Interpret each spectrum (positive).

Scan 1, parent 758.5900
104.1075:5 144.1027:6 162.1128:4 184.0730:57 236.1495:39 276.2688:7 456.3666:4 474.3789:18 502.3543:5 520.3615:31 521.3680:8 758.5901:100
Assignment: Lipid: DGTS 36:5 (C46H79NO7, [M+H]+). Sum composition; the individual chains are not resolved. RT = 1302 s.
Annotated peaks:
- 758.5901 C46H80NO7+ precursor
- 521.3680 C30H51NO6+•
- 520.3615 C30H50NO6+
- 502.3543 C30H48NO5+
- 474.3789 C26H52NO6+
- 456.3666 C26H50NO5+
- 276.2688 C19H34N+
- 236.1495 C10H22NO5+
- 162.1128 C7H16NO3+
- 144.1027 C7H14NO2+

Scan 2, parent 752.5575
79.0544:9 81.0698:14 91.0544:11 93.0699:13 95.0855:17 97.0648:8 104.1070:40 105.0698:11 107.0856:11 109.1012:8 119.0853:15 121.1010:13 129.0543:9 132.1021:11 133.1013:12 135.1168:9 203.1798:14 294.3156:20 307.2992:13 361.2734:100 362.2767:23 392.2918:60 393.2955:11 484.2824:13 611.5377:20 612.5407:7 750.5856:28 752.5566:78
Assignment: Lipid PE O-38:5 (C43H78NO7P, [M+H]+); chains and positions are not fixed. Estimated probability 0.93. RT = 1324 s.
Annotated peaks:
- 752.5566 C43H79NO7P+ precursor
- 611.5377 C41H71O3+ (C2H8NO4P lost)
- 484.2824 C25H43NO6P+
- 392.2918 C20H43NO4P+
- 361.2734 C23H37O3+
- 307.2992 C21H39O+
- 294.3156 C20H40N+
- 203.1798 C15H23+
- 135.1168 C10H15+
- 133.1013 C10H13+
- 132.1021 C6H14NO2+
- 129.0543 C6H9O3+
- 121.1010 C9H13+
- 119.0853 C9H11+
- 109.1012 C8H13+
- 107.0856 C8H11+
- 105.0698 C8H9+
- 104.1070 C5H14NO+
- 97.0648 C6H9O+
- 95.0855 C7H11+
- 93.0699 C7H9+
- 91.0544 C7H7+
- 81.0698 C6H9+
- 79.0544 C6H7+

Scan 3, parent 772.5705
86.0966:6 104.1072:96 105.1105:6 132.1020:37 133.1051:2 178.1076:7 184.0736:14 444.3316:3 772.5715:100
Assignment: C46H77NO8, seen as [M+H]+: DGCC 36:6. Only the total of carbons and double bonds is known. Compound class: DGCC betaine lipid. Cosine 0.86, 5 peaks. RT = 1234 s.
Annotated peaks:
- 772.5715 C46H78NO8+ precursor
- 178.1076 C7H16NO4+
- 132.1020 C6H14NO2+
- 104.1072 C5H14NO+

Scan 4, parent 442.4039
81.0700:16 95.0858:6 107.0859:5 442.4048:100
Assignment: Ion formula C30H52NO+; adduct and structure open. Estimated probability 0.91. RT = 1317 s.
Annotated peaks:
- 442.4048 C30H52NO+ precursor
- 107.0859 C8H11+
- 95.0858 C7H11+
- 81.0700 C6H9+

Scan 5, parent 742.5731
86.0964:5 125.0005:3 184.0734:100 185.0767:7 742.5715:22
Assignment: Likely formula C42H80NO7P ([M+H]+, ion C42H81NO7P+). Class: Glycerophospholipids. Estimated probability 0.97. RT = 1318 s.
Annotated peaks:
- 742.5715 C42H81NO7P+ precursor
- 86.0964 C5H12N+

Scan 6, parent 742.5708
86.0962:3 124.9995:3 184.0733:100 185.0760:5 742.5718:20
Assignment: Likely formula C42H80NO7P ([M+H]+, ion C42H81NO7P+). Class: Glycerophospholipids. Estimated probability 0.94. RT = 1276 s

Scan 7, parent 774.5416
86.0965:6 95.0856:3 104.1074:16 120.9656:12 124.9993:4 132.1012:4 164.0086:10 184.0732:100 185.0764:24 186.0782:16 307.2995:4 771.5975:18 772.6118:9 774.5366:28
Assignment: Ion formula C43H78NNaO7P+; adduct and structure open. Class: Glycerophospholipids. This ion alone may not settle the call. Estimated probability 0.95. RT = 1337 s.
Annotated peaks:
- 774.5366 C43H78NNaO7P+ precursor
- 307.2995 C21H39O+
- 164.0086 C2H8NNaO4P+
- 104.1074 C5H14NO+
- 86.0965 C5H12N+

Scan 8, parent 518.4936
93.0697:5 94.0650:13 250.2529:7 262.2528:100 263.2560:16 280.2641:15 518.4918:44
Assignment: Likely formula C34H65NO3 ([M+H-H2O]+, ion C34H64NO2+). Class: Sphingolipids. Estimated probability 0.99. RT = 1279 s.
Annotated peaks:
- 518.4918 C34H64NO2+ precursor
- 280.2641 C18H34NO+
- 262.2528 C18H32N+
- 250.2529 C17H32N+
- 94.0650 C6H8N+
- 93.0697 C7H9+

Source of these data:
Sample origin: Orbicella faveolata
MS platform: impact II
Preparation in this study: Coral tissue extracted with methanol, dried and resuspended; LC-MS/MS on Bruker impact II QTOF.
Health: healthy (SCTLD absent)
Treatment: epoxy
Time: Winter
Setting: ECA
Material: coral tissue extract
Data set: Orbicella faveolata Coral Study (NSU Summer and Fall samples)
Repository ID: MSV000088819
